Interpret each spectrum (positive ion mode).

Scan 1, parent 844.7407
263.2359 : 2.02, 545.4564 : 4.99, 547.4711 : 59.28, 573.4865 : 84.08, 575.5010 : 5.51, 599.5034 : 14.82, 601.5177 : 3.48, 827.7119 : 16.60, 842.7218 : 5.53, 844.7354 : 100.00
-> Lipid: TG 50:4 (C53H94O6, [M+NH4]+). tR 597 s.
Fragment ions: 545.4564 C35H61O4+ | 547.4711 C35H63O4+ | 573.4865 C37H65O4+ | 575.5010 C37H67O4+ | 599.5034 C39H67O4+ | 601.5177 C39H69O4+ | 827.7119 C53H95O6+ | 844.7354 C53H98NO6+ (precursor)

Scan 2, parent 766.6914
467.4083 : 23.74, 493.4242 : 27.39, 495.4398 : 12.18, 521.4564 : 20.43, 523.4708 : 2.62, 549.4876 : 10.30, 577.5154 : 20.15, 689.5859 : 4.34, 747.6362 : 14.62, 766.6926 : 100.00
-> Level 3: TG 44:1 | C47H88O6 | [M+NH4]+. Sum composition; the individual chains are not resolved. tR 590 s.
Fragment ions: 467.4083 C29H55O4+ | 493.4242 C31H57O4+ | 495.4398 C31H59O4+ | 521.4564 C33H61O4+ | 523.4708 C33H63O4+ | 549.4876 C35H65O4+ | 577.5154 C37H69O4+ | 766.6926 C47H92NO6+ (precursor)

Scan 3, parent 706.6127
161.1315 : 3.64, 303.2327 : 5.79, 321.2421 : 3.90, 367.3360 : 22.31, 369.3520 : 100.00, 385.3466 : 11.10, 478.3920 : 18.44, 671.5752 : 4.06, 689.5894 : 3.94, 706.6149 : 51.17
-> Lipid CE 20:4;O (C47H76O3, [M+NH4]+); chains and positions are not fixed. tR 587 s.
Fragment ions: 303.2327 C20H31O2+ | 367.3360 C27H43+ | 369.3520 C27H45+ | 385.3466 C27H45O+ | 671.5752 C47H75O2+ | 706.6149 C47H80NO3+ (precursor)

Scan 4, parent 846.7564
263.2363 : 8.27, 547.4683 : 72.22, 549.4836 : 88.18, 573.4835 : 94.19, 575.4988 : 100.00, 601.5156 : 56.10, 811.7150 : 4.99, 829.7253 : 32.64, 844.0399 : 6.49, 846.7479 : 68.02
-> triacylglycerol; TG 50:3; C53H96O6; [M+NH4]+. Sum composition; the individual chains are not resolved. tR 611 s.
Fragment ions: 263.2363 C18H31O+ | 547.4683 C35H63O4+ | 549.4836 C35H65O4+ | 573.4835 C37H65O4+ | 575.4988 C37H67O4+ | 601.5156 C39H69O4+ | 811.7150 C53H95O5+ | 829.7253 C53H97O6+ | 846.7479 C53H100NO6+ (precursor)

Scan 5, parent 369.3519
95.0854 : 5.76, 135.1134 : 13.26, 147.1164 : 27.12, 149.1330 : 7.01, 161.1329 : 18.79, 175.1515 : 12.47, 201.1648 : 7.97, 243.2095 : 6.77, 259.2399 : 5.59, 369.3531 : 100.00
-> Composition C27H45+; not identified further. tR 567 s.
Fragment ions: 95.0854 C7H11+ | 147.1164 C11H15+ | 149.1330 C11H17+ | 161.1329 C12H17+ | 201.1648 C15H21+ | 243.2095 C18H27+ | 259.2399 C19H31+ | 369.3531 C27H45+ (precursor)

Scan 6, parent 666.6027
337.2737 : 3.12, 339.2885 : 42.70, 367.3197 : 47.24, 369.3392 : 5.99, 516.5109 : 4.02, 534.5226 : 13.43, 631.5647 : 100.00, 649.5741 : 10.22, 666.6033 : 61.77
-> Lipid: DG 18:1_20:1 (C41H76O5, [M+NH4]+). tR 515 s.
Fragment ions: 339.2885 C21H39O3+ | 367.3197 C23H43O3+ | 516.5109 C35H66NO+ | 534.5226 C35H68NO2+ | 631.5647 C41H75O4+ | 649.5741 C41H77O5+ | 666.6033 C41H80NO5+ (precursor)

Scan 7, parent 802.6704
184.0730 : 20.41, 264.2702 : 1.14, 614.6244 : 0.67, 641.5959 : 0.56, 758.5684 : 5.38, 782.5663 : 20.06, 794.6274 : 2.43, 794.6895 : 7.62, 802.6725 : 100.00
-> ether phosphatidylcholine; PC O-38:1; C46H92NO7P; [M+H]+. tR 508 s.
Fragment ions: 184.0730 C5H15NO4P+ | 264.2702 C18H34N+ | 802.6725 C46H93NO7P+ (precursor)

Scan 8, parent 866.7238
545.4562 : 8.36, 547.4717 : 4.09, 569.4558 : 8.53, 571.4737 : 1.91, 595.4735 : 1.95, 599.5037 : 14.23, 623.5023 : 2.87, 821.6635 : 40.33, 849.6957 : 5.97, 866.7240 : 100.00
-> triacylglycerol; TG 52:7; C55H92O6; [M+NH4]+. tR 585 s.
Fragment ions: 545.4562 C35H61O4+ | 547.4717 C35H63O4+ | 569.4558 C37H61O4+ | 571.4737 C37H63O4+ | 595.4735 C39H63O4+ | 599.5037 C39H67O4+ | 623.5023 C41H67O4+ | 821.6635 C53H89O6+ | 849.6957 C55H93O6+ | 866.7240 C55H96NO6+ (precursor)

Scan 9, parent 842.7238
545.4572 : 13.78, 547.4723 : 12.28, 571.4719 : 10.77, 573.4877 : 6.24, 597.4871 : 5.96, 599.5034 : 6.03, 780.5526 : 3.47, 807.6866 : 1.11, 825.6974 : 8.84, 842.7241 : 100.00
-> triacylglycerol; TG 50:5; C53H92O6; [M+NH4]+. Sum composition; the individual chains are not resolved. tR 588 s.
Fragment ions: 545.4572 C35H61O4+ | 547.4723 C35H63O4+ | 571.4719 C37H63O4+ | 573.4877 C37H65O4+ | 597.4871 C39H65O4+ | 599.5034 C39H67O4+ | 807.6866 C53H91O5+ | 825.6974 C53H93O6+ | 842.7241 C53H96NO6+ (precursor)

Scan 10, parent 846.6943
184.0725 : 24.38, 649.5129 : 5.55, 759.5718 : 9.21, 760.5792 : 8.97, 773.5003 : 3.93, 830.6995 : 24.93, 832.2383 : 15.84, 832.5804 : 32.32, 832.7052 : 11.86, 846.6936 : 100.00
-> PC 40:0, C48H96NO8P, [M+H]+; phosphatidylcholine by its class-specific fragments. tR 546 s.
Fragment ions: 184.0725 C5H15NO4P+ | 649.5129 C36H74O7P+ | 760.5792 C42H83NO8P+ | 846.6936 C48H97NO8P+ (precursor)

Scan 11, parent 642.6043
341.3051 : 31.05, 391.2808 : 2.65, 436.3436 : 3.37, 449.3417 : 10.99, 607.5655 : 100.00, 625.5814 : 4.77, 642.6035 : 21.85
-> diacylglycerol; DG 18:0_18:0; C39H76O5; [M+NH4]+. tR 536 s.
Fragment ions: 341.3051 C21H41O3+ | 607.5655 C39H75O4+ | 642.6035 C39H80NO5+ (precursor)

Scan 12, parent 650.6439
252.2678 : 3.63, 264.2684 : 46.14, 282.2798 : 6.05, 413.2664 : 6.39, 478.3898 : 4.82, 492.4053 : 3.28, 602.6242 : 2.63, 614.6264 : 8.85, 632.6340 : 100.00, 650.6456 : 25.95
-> Cer 18:1;O2/24:0, C42H83NO3, [M+H]+; ceramide by its class-specific fragments. tR 533 s.
Fragment ions: 264.2684 C18H34N+ | 282.2798 C18H36NO+ | 614.6264 C42H80NO+ | 632.6340 C42H82NO2+ | 650.6456 C42H84NO3+ (precursor)

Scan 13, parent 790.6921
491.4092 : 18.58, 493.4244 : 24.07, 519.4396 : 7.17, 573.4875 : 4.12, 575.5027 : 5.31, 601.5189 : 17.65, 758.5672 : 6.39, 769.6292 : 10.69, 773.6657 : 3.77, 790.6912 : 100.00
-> triacylglycerol; TG 46:3; C49H88O6; [M+NH4]+. tR 581 s.
Fragment ions: 491.4092 C31H55O4+ | 493.4244 C31H57O4+ | 519.4396 C33H59O4+ | 573.4875 C37H65O4+ | 575.5027 C37H67O4+ | 601.5189 C39H69O4+ | 773.6657 C49H89O6+ | 790.6912 C49H92NO6+ (precursor)

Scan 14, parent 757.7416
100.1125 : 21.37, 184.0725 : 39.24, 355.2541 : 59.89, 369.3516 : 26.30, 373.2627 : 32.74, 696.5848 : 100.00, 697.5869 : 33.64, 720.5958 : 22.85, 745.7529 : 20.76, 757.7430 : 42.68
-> Unknown. tR 559 s.

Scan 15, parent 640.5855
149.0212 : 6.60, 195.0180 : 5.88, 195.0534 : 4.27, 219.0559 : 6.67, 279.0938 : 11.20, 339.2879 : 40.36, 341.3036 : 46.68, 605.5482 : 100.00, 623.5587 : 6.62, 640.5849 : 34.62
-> Fragments are those of a diacylglycerol. Mass fits DG 18:0_18:1, C39H74O5, as [M+NH4]+. Chain lengths come from the fragments; sn-positions and double-bond positions are open. tR 512 s.
Fragment ions: 339.2879 C21H39O3+ | 341.3036 C21H41O3+ | 605.5482 C39H73O4+ | 623.5587 C39H75O5+ | 640.5849 C39H78NO5+ (precursor)

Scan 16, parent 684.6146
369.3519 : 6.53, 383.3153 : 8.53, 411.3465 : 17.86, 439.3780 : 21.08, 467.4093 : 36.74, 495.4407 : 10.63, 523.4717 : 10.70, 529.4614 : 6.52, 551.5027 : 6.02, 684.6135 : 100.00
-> [M+NH4]+ of TG 38:0, C41H78O6 (rule-based lipid annotation). Only the total of carbons and double bonds is known. tR 552 s.
Fragment ions: 369.3519 C27H45+ | 383.3153 C23H43O4+ | 411.3465 C25H47O4+ | 439.3780 C27H51O4+ | 467.4093 C29H55O4+ | 495.4407 C31H59O4+ | 523.4717 C33H63O4+ | 551.5027 C35H67O4+ | 684.6135 C41H82NO6+ (precursor)

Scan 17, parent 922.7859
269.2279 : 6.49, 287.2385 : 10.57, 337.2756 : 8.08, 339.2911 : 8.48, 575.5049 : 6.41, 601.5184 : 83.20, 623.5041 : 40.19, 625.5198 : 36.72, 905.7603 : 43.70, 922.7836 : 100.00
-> Level 3: TG 56:7 | C59H100O6 | [M+NH4]+. Only the total of carbons and double bonds is known. tR 613 s.
Fragment ions: 269.2279 C20H29+ | 287.2385 C20H31O+ | 575.5049 C37H67O4+ | 601.5184 C39H69O4+ | 623.5041 C41H67O4+ | 625.5198 C41H69O4+ | 905.7603 C59H101O6+ | 922.7836 C59H104NO6+ (precursor)

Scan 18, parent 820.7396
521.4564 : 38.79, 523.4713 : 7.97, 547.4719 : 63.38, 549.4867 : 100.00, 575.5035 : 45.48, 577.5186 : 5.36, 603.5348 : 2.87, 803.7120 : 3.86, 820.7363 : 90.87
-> triacylglycerol; TG 48:2; C51H94O6; [M+NH4]+. Sum composition; the individual chains are not resolved. tR 608 s.
Fragment ions: 521.4564 C33H61O4+ | 523.4713 C33H63O4+ | 547.4719 C35H63O4+ | 549.4867 C35H65O4+ | 575.5035 C37H67O4+ | 577.5186 C37H69O4+ | 820.7363 C51H98NO6+ (precursor)

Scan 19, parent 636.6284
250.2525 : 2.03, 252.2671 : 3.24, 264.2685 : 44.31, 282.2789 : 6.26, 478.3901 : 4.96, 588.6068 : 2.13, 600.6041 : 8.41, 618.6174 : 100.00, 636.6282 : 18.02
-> Lipid: Cer 18:1;O2/23:0 (C41H81NO3, [M+H]+). tR 522 s.
Fragment ions: 264.2685 C18H34N+ | 282.2789 C18H36NO+ | 600.6041 C41H78NO+ | 618.6174 C41H80NO2+ | 636.6282 C41H82NO3+ (precursor)

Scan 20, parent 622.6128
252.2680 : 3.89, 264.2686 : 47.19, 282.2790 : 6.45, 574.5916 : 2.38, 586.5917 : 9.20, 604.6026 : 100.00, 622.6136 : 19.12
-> [M+H]+ of Cer 18:1;O2/22:0, C40H79NO3 (rule-based lipid annotation). tR 509 s.
Fragment ions: 264.2686 C18H34N+ | 282.2790 C18H36NO+ | 586.5917 C40H76NO+ | 604.6026 C40H78NO2+ | 622.6136 C40H80NO3+ (precursor)

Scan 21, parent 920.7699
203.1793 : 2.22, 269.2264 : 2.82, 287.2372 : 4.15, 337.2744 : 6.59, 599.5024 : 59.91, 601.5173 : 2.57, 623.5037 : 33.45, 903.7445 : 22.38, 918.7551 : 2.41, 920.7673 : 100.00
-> triacylglycerol; TG 56:8; C59H98O6; [M+NH4]+. tR 601 s.
Fragment ions: 269.2264 C20H29+ | 287.2372 C20H31O+ | 337.2744 C21H37O3+ | 599.5024 C39H67O4+ | 601.5173 C39H69O4+ | 623.5037 C41H67O4+ | 903.7445 C59H99O6+ | 920.7673 C59H102NO6+ (precursor)

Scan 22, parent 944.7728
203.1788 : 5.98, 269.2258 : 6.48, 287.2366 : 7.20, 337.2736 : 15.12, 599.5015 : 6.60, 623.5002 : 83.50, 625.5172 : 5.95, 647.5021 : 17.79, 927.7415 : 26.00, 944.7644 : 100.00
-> triacylglycerol; TG 58:10; C61H98O6; [M+NH4]+. tR 599 s.
Fragment ions: 203.1788 C15H23+ | 269.2258 C20H29+ | 287.2366 C20H31O+ | 337.2736 C21H37O3+ | 599.5015 C39H67O4+ | 623.5002 C41H67O4+ | 625.5172 C41H69O4+ | 647.5021 C43H67O4+ | 927.7415 C61H99O6+ | 944.7644 C61H102NO6+ (precursor)

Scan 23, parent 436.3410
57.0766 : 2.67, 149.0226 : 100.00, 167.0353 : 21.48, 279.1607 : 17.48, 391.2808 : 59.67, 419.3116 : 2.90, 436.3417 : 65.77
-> Likely formula C26H42O4 ([M+NH4]+, ion C26H46NO4+). tR 507 s.
Fragment ions: 149.0226 C8H5O3+ | 279.1607 C16H23O4+ | 391.2808 C24H39O4+ | 436.3417 C26H46NO4+ (precursor)

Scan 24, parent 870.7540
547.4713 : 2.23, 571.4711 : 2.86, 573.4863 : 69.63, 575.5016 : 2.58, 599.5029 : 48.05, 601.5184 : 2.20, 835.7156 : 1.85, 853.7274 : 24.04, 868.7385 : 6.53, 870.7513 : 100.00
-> Level 3: TG 52:5 | C55H96O6 | [M+NH4]+. tR 600 s.
Fragment ions: 571.4711 C37H63O4+ | 573.4863 C37H65O4+ | 599.5029 C39H67O4+ | 853.7274 C55H97O6+ | 870.7513 C55H100NO6+ (precursor)

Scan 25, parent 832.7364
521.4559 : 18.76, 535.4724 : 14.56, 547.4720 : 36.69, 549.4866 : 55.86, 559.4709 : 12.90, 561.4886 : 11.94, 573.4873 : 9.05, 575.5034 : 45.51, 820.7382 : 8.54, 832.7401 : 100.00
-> [M+NH4]+ of TG 49:3, C52H94O6 (rule-based lipid annotation). Sum composition; the individual chains are not resolved. tR 608 s.
Fragment ions: 521.4559 C33H61O4+ | 535.4724 C34H63O4+ | 547.4720 C35H63O4+ | 549.4866 C35H65O4+ | 559.4709 C36H63O4+ | 561.4886 C36H65O4+ | 573.4873 C37H65O4+ | 575.5034 C37H67O4+ | 832.7401 C52H98NO6+ (precursor)

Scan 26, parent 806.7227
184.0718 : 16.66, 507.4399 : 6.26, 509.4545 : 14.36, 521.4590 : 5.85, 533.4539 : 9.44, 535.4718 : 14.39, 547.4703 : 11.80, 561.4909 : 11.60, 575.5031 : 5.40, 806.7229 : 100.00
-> [M+NH4]+ of TG 47:2, C50H92O6 (rule-based lipid annotation). Sum composition; the individual chains are not resolved. tR 602 s.
Fragment ions: 507.4399 C32H59O4+ | 509.4545 C32H61O4+ | 521.4590 C33H61O4+ | 533.4539 C34H61O4+ | 535.4718 C34H63O4+ | 547.4703 C35H63O4+ | 561.4909 C36H65O4+ | 575.5031 C37H67O4+ | 806.7229 C50H96NO6+ (precursor)

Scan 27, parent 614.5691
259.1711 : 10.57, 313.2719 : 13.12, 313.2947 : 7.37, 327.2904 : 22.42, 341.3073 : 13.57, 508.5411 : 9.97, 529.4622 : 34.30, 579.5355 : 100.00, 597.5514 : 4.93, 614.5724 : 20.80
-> Level 3: DG 34:0 | C37H72O5 | [M+NH4]+. tR 507 s.
Fragment ions: 313.2719 C19H37O3+ | 327.2904 C20H39O3+ | 341.3073 C21H41O3+ | 508.5411 C34H70NO+ | 579.5355 C37H71O4+ | 614.5724 C37H76NO5+ (precursor)

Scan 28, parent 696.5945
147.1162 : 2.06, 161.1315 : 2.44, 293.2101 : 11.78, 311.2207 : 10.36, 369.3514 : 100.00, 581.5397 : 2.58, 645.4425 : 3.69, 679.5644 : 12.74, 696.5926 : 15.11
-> Likely formula C45H74O4 ([M+NH4]+, ion C45H78NO4+). tR 529 s.
Fragment ions: 293.2101 C18H29O3+ | 311.2207 C18H31O4+ | 369.3514 C27H45+ | 679.5644 C45H75O4+ | 696.5926 C45H78NO4+ (precursor)

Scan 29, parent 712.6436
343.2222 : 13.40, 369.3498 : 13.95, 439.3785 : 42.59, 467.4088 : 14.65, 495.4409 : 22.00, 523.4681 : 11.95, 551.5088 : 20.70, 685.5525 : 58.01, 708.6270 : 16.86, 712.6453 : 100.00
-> [M+NH4]+ of TG 40:0, C43H82O6 (rule-based lipid annotation). tR 572 s.
Fragment ions: 369.3498 C27H45+ | 439.3785 C27H51O4+ | 467.4088 C29H55O4+ | 495.4409 C31H59O4+ | 523.4681 C33H63O4+ | 712.6453 C43H86NO6+ (precursor)

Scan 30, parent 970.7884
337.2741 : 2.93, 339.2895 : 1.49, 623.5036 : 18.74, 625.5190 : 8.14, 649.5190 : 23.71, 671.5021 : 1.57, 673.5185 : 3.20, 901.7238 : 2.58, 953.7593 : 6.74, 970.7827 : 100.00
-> [M+NH4]+ of TG 60:11, C63H100O6 (rule-based lipid annotation). tR 607 s.
Fragment ions: 337.2741 C21H37O3+ | 339.2895 C21H39O3+ | 623.5036 C41H67O4+ | 625.5190 C41H69O4+ | 649.5190 C43H69O4+ | 671.5021 C45H67O4+ | 673.5185 C45H69O4+ | 901.7238 C59H97O6+ | 953.7593 C63H101O6+ | 970.7827 C63H104NO6+ (precursor)

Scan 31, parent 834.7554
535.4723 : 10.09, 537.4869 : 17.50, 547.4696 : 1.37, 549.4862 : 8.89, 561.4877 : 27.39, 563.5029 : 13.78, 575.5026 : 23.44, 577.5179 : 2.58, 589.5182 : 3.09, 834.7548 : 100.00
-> triacylglycerol; TG 49:2; C52H96O6; [M+NH4]+. tR 618 s.
Fragment ions: 535.4723 C34H63O4+ | 537.4869 C34H65O4+ | 547.4696 C35H63O4+ | 549.4862 C35H65O4+ | 561.4877 C36H65O4+ | 563.5029 C36H67O4+ | 575.5026 C37H67O4+ | 577.5179 C37H69O4+ | 589.5182 C38H69O4+ | 834.7548 C52H100NO6+ (precursor)

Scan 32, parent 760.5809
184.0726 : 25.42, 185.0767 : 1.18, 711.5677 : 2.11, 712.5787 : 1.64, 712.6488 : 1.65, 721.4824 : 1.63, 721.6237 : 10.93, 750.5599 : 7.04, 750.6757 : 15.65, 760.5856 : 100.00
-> PC 34:1, C42H82NO8P, [M+H]+; phosphatidylcholine by its class-specific fragments. tR 573 s.
Fragment ions: 184.0726 C5H15NO4P+ | 760.5856 C42H83NO8P+ (precursor)

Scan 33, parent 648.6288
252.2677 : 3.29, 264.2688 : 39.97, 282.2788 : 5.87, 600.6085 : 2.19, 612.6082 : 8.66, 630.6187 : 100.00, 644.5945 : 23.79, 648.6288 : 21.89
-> Lipid: Cer 18:1;O2/24:1 (C42H81NO3, [M+H]+). tR 510 s.
Fragment ions: 264.2688 C18H34N+ | 282.2788 C18H36NO+ | 612.6082 C42H78NO+ | 630.6187 C42H80NO2+ | 648.6288 C42H82NO3+ (precursor)

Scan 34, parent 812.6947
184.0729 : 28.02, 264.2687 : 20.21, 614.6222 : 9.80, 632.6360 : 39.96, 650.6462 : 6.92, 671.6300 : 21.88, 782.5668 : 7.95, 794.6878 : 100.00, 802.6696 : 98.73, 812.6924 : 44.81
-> Likely formula C48H93NO8 ([M+H]+, ion C48H94NO8+). tR 508 s.
Fragment ions: 264.2687 C18H34N+ | 614.6222 C42H80NO+ | 632.6360 C42H82NO2+ | 650.6462 C42H84NO3+ | 671.6300 C45H83O3+ | 794.6878 C48H92NO7+ | 812.6924 C48H94NO8+ (precursor)

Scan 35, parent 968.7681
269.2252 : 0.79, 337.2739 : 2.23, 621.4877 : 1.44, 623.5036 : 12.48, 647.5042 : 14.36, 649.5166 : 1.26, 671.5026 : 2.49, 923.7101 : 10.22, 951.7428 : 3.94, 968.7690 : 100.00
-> Lipid: TG 60:12 (C63H98O6, [M+NH4]+). tR 594 s.
Fragment ions: 269.2252 C20H29+ | 337.2739 C21H37O3+ | 621.4877 C41H65O4+ | 623.5036 C41H67O4+ | 647.5042 C43H67O4+ | 649.5166 C43H69O4+ | 671.5026 C45H67O4+ | 923.7101 C61H95O6+ | 951.7428 C63H99O6+ | 968.7690 C63H102NO6+ (precursor)

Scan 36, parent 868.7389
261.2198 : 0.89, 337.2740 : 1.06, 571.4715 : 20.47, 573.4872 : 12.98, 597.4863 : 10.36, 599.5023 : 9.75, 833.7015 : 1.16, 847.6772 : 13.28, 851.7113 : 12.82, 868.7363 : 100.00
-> triacylglycerol; TG 52:6; C55H94O6; [M+NH4]+. tR 591 s.
Fragment ions: 261.2198 C18H29O+ | 337.2740 C21H37O3+ | 571.4715 C37H63O4+ | 573.4872 C37H65O4+ | 597.4863 C39H65O4+ | 599.5023 C39H67O4+ | 833.7015 C55H93O5+ | 851.7113 C55H95O6+ | 868.7363 C55H98NO6+ (precursor)

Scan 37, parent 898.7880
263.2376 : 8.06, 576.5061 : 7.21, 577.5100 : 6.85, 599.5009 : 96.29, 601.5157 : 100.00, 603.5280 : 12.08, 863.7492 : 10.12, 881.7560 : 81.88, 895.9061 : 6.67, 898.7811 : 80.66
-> Level 3: TG 54:5 | C57H100O6 | [M+NH4]+. tR 615 s.
Fragment ions: 263.2376 C18H31O+ | 599.5009 C39H67O4+ | 601.5157 C39H69O4+ | 863.7492 C57H99O5+ | 881.7560 C57H101O6+ | 898.7811 C57H104NO6+ (precursor)

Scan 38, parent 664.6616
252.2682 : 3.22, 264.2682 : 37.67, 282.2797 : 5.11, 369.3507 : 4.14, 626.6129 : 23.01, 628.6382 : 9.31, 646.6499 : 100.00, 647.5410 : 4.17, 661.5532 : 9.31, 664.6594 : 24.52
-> Lipid: Cer 18:1;O2/25:0 (C43H85NO3, [M+H]+). tR 548 s.
Fragment ions: 264.2682 C18H34N+ | 282.2797 C18H36NO+ | 628.6382 C43H82NO+ | 646.6499 C43H84NO2+ | 664.6594 C43H86NO3+ (precursor)

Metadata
Source: Mus musculus
Material: plasma
Time: 10 months
Treatment: maternal Western high-fat diet, no BPA
Project: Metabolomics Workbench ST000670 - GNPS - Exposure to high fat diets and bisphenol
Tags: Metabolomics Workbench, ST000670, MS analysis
